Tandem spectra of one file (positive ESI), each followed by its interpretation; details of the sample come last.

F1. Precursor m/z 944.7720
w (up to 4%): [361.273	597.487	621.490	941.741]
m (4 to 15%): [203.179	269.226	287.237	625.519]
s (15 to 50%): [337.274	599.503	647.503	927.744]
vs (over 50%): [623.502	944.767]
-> Level 3: TG 58:10 | C61H98O6 | [M+NH4]+. Elutes at 598 s.
Peak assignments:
- 944.767 precursor
- 927.744 C61H99O6+ (NH3 lost)
- 647.503 C43H67O4+
- 625.519 C41H69O4+
- 623.502 C41H67O4+
- 599.503 C39H67O4+
- 361.273 C23H37O3+
- 337.274 C21H37O3+
- 287.237 C20H31O+
- 269.226 C20H29+
- 203.179 C15H23+

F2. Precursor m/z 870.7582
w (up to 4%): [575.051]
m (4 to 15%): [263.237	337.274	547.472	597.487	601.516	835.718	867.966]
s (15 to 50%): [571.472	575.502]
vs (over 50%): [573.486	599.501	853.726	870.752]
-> Lipid: TG 52:5 (C55H96O6, [M+NH4]+). Elutes at 602 s.
Peak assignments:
- 870.752 precursor
- 853.726 C55H97O6+ (NH3 lost)
- 835.718 C55H95O5+ (H2O + NH3 lost)
- 601.516 C39H69O4+
- 599.501 C39H67O4+
- 597.487 C39H65O4+
- 575.502 C37H67O4+
- 573.486 C37H65O4+
- 571.472 C37H63O4+
- 547.472 C35H63O4+
- 337.274 C21H37O3+
- 263.237 C18H31O+

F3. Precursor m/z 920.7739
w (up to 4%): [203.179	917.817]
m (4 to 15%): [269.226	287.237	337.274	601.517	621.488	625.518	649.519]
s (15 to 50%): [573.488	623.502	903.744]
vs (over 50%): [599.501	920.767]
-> [M+NH4]+ of TG 56:8, C59H98O6 (rule-based lipid annotation). Elutes at 603 s.
Peak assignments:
- 920.767 precursor
- 903.744 C59H99O6+ (NH3 lost)
- 649.519 C43H69O4+
- 625.518 C41H69O4+
- 623.502 C41H67O4+
- 621.488 C41H65O4+
- 601.517 C39H69O4+
- 599.501 C39H67O4+
- 573.488 C37H65O4+
- 337.274 C21H37O3+
- 287.237 C20H31O+
- 269.226 C20H29+
- 203.179 C15H23+

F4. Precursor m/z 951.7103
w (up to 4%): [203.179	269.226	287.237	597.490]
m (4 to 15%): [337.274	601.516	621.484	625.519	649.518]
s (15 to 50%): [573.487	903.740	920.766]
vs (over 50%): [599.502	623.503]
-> No confident match or formula. Elutes at 603 s.

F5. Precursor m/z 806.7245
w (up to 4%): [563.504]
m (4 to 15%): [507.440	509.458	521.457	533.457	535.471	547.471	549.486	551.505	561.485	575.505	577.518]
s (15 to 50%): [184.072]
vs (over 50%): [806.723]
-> [M+NH4]+ of TG 47:2, C50H92O6 (rule-based lipid annotation). Elutes at 604 s.
Peak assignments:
- 806.723 precursor
- 577.518 C37H69O4+
- 575.505 C37H67O4+
- 563.504 C36H67O4+
- 561.485 C36H65O4+
- 551.505 C35H67O4+
- 549.486 C35H65O4+
- 547.471 C35H63O4+
- 535.471 C34H63O4+
- 533.457 C34H61O4+
- 521.457 C33H61O4+
- 509.458 C32H61O4+
- 507.440 C32H59O4+

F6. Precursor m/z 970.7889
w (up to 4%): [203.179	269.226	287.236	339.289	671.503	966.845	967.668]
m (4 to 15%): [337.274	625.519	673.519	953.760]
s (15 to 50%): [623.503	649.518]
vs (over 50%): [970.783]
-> Level 3: TG 60:11 | C63H100O6 | [M+NH4]+. Elutes at 606 s.
Peak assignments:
- 970.783 precursor
- 953.760 C63H101O6+ (NH3 lost)
- 673.519 C45H69O4+
- 671.503 C45H67O4+
- 649.518 C43H69O4+
- 625.519 C41H69O4+
- 623.503 C41H67O4+
- 339.289 C21H39O3+
- 337.274 C21H37O3+
- 287.236 C20H31O+
- 269.226 C20H29+
- 203.179 C15H23+

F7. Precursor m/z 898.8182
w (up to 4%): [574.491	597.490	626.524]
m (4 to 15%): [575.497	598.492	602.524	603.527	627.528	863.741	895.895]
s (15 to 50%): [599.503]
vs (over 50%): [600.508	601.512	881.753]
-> No confident match or formula. Elutes at 607 s.

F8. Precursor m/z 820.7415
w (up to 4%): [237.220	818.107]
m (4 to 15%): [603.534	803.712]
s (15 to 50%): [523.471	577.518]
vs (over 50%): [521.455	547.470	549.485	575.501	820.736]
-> [M+NH4]+ of TG 48:2, C51H94O6 (rule-based lipid annotation). Sum composition; the individual chains are not resolved. Elutes at 610 s.
Peak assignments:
- 820.736 precursor
- 803.712 C51H95O6+ (NH3 lost)
- 603.534 C39H71O4+
- 577.518 C37H69O4+
- 575.501 C37H67O4+
- 549.485 C35H65O4+
- 547.470 C35H63O4+
- 523.471 C33H63O4+
- 521.455 C33H61O4+

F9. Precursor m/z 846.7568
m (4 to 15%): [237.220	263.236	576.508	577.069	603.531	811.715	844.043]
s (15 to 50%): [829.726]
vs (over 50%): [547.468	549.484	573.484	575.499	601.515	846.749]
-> Level 3: TG 50:3 | C53H96O6 | [M+NH4]+. Elutes at 610 s.
Peak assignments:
- 846.749 precursor
- 829.726 C53H97O6+ (NH3 lost)
- 811.715 C53H95O5+ (H2O + NH3 lost)
- 603.531 C39H71O4+
- 601.515 C39H69O4+
- 575.499 C37H67O4+
- 573.484 C37H65O4+
- 549.484 C35H65O4+
- 547.468 C35H63O4+
- 263.236 C18H31O+
- 237.220 C16H29O+

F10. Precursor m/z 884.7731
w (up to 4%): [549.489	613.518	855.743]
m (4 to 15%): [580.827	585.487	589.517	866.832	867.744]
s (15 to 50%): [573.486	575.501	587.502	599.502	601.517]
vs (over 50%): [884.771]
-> triacylglycerol; TG 53:5; C56H98O6; [M+NH4]+. Elutes at 612 s.
Peak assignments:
- 884.771 precursor
- 867.744 C56H99O6+ (NH3 lost)
- 855.743 C55H99O6+ (CH3N lost)
- 613.518 C40H69O4+
- 601.517 C39H69O4+
- 599.502 C39H67O4+
- 589.517 C38H69O4+
- 587.502 C38H67O4+
- 585.487 C38H65O4+
- 575.501 C37H67O4+
- 573.486 C37H65O4+
- 549.489 C35H65O4+

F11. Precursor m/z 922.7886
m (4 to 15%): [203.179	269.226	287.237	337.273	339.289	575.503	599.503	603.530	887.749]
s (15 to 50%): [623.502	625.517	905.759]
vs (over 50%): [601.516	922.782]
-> Level 3: TG 56:7 | C59H100O6 | [M+NH4]+. Elutes at 613 s.
Peak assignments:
- 922.782 precursor
- 905.759 C59H101O6+ (NH3 lost)
- 887.749 C59H99O5+ (H2O + NH3 lost)
- 625.517 C41H69O4+
- 623.502 C41H67O4+
- 603.530 C39H71O4+
- 601.516 C39H69O4+
- 599.503 C39H67O4+
- 575.503 C37H67O4+
- 339.289 C21H39O3+
- 337.273 C21H37O3+
- 287.237 C20H31O+
- 269.226 C20H29+
- 203.179 C15H23+

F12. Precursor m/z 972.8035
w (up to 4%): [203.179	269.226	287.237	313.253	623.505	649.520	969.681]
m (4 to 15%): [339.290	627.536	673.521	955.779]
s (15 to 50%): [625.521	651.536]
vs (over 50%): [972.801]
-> triacylglycerol; TG 60:10; C63H102O6; [M+NH4]+. Elutes at 616 s.
Peak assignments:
- 972.801 precursor
- 955.779 C63H103O6+ (NH3 lost)
- 673.521 C45H69O4+
- 651.536 C43H71O4+
- 649.520 C43H69O4+
- 627.536 C41H71O4+
- 625.521 C41H69O4+
- 623.505 C41H67O4+
- 339.290 C21H39O3+
- 313.253 C22H33O+

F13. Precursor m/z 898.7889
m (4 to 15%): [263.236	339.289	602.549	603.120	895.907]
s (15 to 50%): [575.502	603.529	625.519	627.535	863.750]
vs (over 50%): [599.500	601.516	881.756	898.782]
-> Level 3: TG 54:5 | C57H100O6 | [M+NH4]+. Elutes at 617 s.
Peak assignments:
- 898.782 precursor
- 881.756 C57H101O6+ (NH3 lost)
- 863.750 C57H99O5+ (H2O + NH3 lost)
- 627.535 C41H71O4+
- 625.519 C41H69O4+
- 603.529 C39H71O4+
- 602.549 C39H72NO3+
- 601.516 C39H69O4+
- 599.500 C39H67O4+
- 575.502 C37H67O4+
- 339.289 C21H39O3+
- 263.236 C18H31O+

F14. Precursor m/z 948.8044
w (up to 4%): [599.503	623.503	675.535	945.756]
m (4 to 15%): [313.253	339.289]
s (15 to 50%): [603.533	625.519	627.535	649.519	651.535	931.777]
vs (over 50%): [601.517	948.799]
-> triacylglycerol; TG 58:8; C61H102O6; [M+NH4]+. Elutes at 620 s.
Peak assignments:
- 948.799 precursor
- 931.777 C61H103O6+ (NH3 lost)
- 675.535 C45H71O4+
- 651.535 C43H71O4+
- 649.519 C43H69O4+
- 627.535 C41H71O4+
- 625.519 C41H69O4+
- 623.503 C41H67O4+
- 603.533 C39H71O4+
- 601.517 C39H69O4+
- 599.503 C39H67O4+
- 339.289 C21H39O3+
- 313.253 C22H33O+

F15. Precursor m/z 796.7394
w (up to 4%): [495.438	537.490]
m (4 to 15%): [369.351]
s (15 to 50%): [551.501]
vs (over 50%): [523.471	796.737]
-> Level 3: TG 46:0 | C49H94O6 | [M+NH4]+. Elutes at 622 s.
Peak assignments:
- 796.737 precursor
- 551.501 C35H67O4+
- 523.471 C33H63O4+
- 369.351 C27H45+

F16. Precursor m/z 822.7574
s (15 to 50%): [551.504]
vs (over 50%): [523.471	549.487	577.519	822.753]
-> [M+NH4]+ of TG 48:1, C51H96O6 (rule-based lipid annotation). Elutes at 622 s.
Peak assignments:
- 822.753 precursor
- 577.519 C37H69O4+
- 551.504 C35H67O4+
- 549.487 C35H65O4+
- 523.471 C33H63O4+

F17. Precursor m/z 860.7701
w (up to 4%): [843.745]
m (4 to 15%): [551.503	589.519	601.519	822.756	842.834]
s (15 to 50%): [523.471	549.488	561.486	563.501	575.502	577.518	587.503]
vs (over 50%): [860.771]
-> [M+NH4]+ of TG 51:3, C54H98O6 (rule-based lipid annotation). Elutes at 623 s.
Peak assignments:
- 860.771 precursor
- 843.745 C54H99O6+ (NH3 lost)
- 822.756 C51H100NO6+ (C3H2 lost)
- 601.519 C39H69O4+
- 589.519 C38H69O4+
- 587.503 C38H67O4+
- 577.518 C37H69O4+
- 575.502 C37H67O4+
- 563.501 C36H67O4+
- 561.486 C36H65O4+
- 551.503 C35H67O4+
- 549.488 C35H65O4+
- 523.471 C33H63O4+

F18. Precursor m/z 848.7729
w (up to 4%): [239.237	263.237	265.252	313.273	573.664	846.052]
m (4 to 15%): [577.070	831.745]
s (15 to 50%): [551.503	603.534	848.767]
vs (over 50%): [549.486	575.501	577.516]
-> Lipid: TG 50:2 (C53H98O6, [M+NH4]+). Elutes at 625 s.
Peak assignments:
- 848.767 precursor
- 831.745 C53H99O6+ (NH3 lost)
- 603.534 C39H71O4+
- 577.516 C37H69O4+
- 575.501 C37H67O4+
- 551.503 C35H67O4+
- 549.486 C35H65O4+

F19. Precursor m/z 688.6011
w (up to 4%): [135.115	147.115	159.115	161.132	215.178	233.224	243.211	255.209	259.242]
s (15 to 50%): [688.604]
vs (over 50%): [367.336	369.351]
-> cholesteryl ester; CE 20:5; C47H74O2; [M+NH4]+. Elutes at 629 s.
Peak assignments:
- 688.604 precursor
- 369.351 C27H45+
- 367.336 C27H43+

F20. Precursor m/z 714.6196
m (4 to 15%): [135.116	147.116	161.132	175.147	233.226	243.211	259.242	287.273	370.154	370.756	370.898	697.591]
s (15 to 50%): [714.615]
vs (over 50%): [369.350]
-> Fragments are those of a cholesteryl ester. Mass fits CE 22:6, C49H76O2, as [M+NH4]+. The chain is known only by its carbons and double bonds. Elutes at 630 s.
Peak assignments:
- 714.615 precursor
- 697.591 C49H77O2+ (NH3 lost)
- 369.350 C27H45+
- 287.273 C21H35+
- 259.242 C19H31+
- 243.211 C18H27+
- 233.226 C17H29+
- 175.147 C13H19+
- 161.132 C12H17+
- 147.116 C11H15+
- 135.116 C10H15+

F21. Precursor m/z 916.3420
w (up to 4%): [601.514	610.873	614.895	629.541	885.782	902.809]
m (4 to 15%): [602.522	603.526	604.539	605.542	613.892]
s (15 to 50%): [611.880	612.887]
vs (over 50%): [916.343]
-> Unknown. Elutes at 631 s.

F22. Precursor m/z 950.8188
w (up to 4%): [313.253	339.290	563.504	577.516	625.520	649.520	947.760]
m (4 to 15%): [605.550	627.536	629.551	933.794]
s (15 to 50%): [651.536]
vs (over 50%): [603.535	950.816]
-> Lipid: TG 58:7 (C61H104O6, [M+NH4]+). Elutes at 633 s.
Peak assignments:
- 950.816 precursor
- 933.794 C61H105O6+ (NH3 lost)
- 651.536 C43H71O4+
- 649.520 C43H69O4+
- 629.551 C41H73O4+
- 627.536 C41H71O4+
- 625.520 C41H69O4+
- 605.550 C39H73O4+
- 603.535 C39H71O4+
- 339.290 C21H39O3+
- 313.253 C22H33O+

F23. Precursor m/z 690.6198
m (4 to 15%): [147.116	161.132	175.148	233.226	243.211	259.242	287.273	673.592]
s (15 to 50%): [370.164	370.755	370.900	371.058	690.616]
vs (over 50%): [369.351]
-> CE 20:4, C47H76O2, [M+NH4]+; cholesteryl ester by its class-specific fragments. Elutes at 635 s.
Peak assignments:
- 690.616 precursor
- 673.592 C47H77O2+ (NH3 lost)
- 369.351 C27H45+
- 287.273 C21H35+
- 259.242 C19H31+
- 243.211 C18H27+
- 233.226 C17H29+
- 175.148 C13H19+
- 161.132 C12H17+
- 147.116 C11H15+

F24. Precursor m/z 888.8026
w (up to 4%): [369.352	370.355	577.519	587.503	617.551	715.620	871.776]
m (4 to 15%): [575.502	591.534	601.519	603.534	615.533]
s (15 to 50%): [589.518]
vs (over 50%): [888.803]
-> Level 3: TG 53:3 | C56H102O6 | [M+NH4]+. Elutes at 635 s.
Peak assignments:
- 888.803 precursor
- 871.776 C56H103O6+ (NH3 lost)
- 715.620 C46H83O5+
- 617.551 C40H73O4+
- 615.533 C40H71O4+
- 603.534 C39H71O4+
- 601.519 C39H69O4+
- 591.534 C38H71O4+
- 589.518 C38H69O4+
- 577.519 C37H69O4+
- 575.502 C37H67O4+
- 369.352 C27H45+

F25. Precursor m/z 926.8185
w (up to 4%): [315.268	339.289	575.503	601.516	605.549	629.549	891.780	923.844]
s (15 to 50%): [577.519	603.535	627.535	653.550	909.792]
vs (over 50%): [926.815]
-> [M+NH4]+ of TG 56:5, C59H104O6 (rule-based lipid annotation). Elutes at 636 s.
Peak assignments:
- 926.815 precursor
- 909.792 C59H105O6+ (NH3 lost)
- 891.780 C59H103O5+ (H2O + NH3 lost)
- 653.550 C43H73O4+
- 629.549 C41H73O4+
- 627.535 C41H71O4+
- 605.549 C39H73O4+
- 603.535 C39H71O4+
- 601.516 C39H69O4+
- 577.519 C37H69O4+
- 575.503 C37H67O4+
- 339.289 C21H39O3+
- 315.268 C22H35O+

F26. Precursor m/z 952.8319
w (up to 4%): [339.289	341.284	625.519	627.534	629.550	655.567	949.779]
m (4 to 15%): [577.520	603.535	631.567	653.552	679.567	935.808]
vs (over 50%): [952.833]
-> [M+NH4]+ of TG 58:6, C61H106O6 (rule-based lipid annotation). Elutes at 639 s.
Peak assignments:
- 952.833 precursor
- 935.808 C61H107O6+ (NH3 lost)
- 679.567 C45H75O4+
- 655.567 C43H75O4+
- 653.552 C43H73O4+
- 631.567 C41H75O4+
- 629.550 C41H73O4+
- 627.534 C41H71O4+
- 625.519 C41H69O4+
- 603.535 C39H71O4+
- 577.520 C37H69O4+
- 341.284 C24H37O+
- 339.289 C21H39O3+

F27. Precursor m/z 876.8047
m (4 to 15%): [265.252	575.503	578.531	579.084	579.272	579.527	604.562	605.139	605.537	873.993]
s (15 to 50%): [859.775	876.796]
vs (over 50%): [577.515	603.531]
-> Lipid: TG 52:2 (C55H102O6, [M+NH4]+). Elutes at 640 s.
Peak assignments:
- 876.796 precursor
- 859.775 C55H103O6+ (NH3 lost)
- 604.562 C39H74NO3+
- 603.531 C39H71O4+
- 577.515 C37H69O4+
- 575.503 C37H67O4+
- 265.252 C18H33O+

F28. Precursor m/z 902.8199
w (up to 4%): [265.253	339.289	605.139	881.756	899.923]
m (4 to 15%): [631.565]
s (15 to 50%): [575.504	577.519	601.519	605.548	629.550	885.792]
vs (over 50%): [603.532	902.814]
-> Lipid: TG 54:3 (C57H104O6, [M+NH4]+). Elutes at 643 s.
Peak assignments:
- 902.814 precursor
- 885.792 C57H105O6+ (NH3 lost)
- 631.565 C41H75O4+
- 629.550 C41H73O4+
- 605.548 C39H73O4+
- 603.532 C39H71O4+
- 601.519 C39H69O4+
- 577.519 C37H69O4+
- 575.504 C37H67O4+

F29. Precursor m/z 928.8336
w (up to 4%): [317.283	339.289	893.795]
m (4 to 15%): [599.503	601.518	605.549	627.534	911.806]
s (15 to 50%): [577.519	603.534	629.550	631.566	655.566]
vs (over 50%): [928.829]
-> triacylglycerol; TG 56:4; C59H106O6; [M+NH4]+. Sum composition; the individual chains are not resolved. Elutes at 646 s.
Peak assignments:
- 928.829 precursor
- 911.806 C59H107O6+ (NH3 lost)
- 893.795 C59H105O5+ (H2O + NH3 lost)
- 655.566 C43H75O4+
- 631.566 C41H75O4+
- 629.550 C41H73O4+
- 627.534 C41H71O4+
- 605.549 C39H73O4+
- 603.534 C39H71O4+
- 601.518 C39H69O4+
- 599.503 C39H67O4+
- 577.519 C37H69O4+
- 339.289 C21H39O3+
- 317.283 C22H37O+

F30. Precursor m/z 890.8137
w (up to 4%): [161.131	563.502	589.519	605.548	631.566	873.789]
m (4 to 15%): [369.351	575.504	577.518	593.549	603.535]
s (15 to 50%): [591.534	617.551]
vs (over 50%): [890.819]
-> triacylglycerol; TG 53:2; C56H104O6; [M+NH4]+. Elutes at 649 s.
Peak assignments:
- 890.819 precursor
- 617.551 C40H73O4+
- 605.548 C39H73O4+
- 603.535 C39H71O4+
- 593.549 C38H73O4+
- 591.534 C38H71O4+
- 589.519 C38H69O4+
- 577.518 C37H69O4+
- 575.504 C37H67O4+
- 369.351 C27H45+

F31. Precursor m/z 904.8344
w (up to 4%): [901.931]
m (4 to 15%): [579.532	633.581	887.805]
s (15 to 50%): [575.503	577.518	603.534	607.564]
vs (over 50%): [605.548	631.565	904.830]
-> [M+NH4]+ of TG 54:2, C57H106O6 (rule-based lipid annotation). Elutes at 655 s.
Peak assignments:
- 904.830 precursor
- 887.805 C57H107O6+ (NH3 lost)
- 633.581 C41H77O4+
- 631.565 C41H75O4+
- 607.564 C39H75O4+
- 605.548 C39H73O4+
- 603.534 C39H71O4+
- 579.532 C37H71O4+
- 577.518 C37H69O4+
- 575.503 C37H67O4+

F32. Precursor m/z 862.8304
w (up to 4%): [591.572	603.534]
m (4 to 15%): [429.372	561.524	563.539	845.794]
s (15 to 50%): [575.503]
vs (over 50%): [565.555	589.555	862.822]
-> Tentative: TG O-52:2 (C55H104O5, [M+NH4]+). Class: ether triacylglycerol. Elutes at 666 s.
Peak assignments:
- 862.822 precursor
- 591.572 C39H75O3+
- 565.555 C37H73O3+

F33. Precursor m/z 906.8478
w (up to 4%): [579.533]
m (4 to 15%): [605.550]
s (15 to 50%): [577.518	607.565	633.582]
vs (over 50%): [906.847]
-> [M+NH4]+ of TG 54:1, C57H108O6 (rule-based lipid annotation). Sum composition; the individual chains are not resolved. Elutes at 668 s.
Peak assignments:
- 906.847 precursor
- 633.582 C41H77O4+
- 607.565 C39H75O4+
- 605.550 C39H73O4+
- 577.518 C37H69O4+

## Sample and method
Sample origin: Mus musculus
Study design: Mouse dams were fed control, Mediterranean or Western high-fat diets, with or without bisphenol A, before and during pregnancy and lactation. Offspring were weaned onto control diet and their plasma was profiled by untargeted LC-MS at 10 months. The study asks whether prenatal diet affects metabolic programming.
Treatment: maternal control diet plus BPA
Time: 10 months
Material: plasma
Dataset: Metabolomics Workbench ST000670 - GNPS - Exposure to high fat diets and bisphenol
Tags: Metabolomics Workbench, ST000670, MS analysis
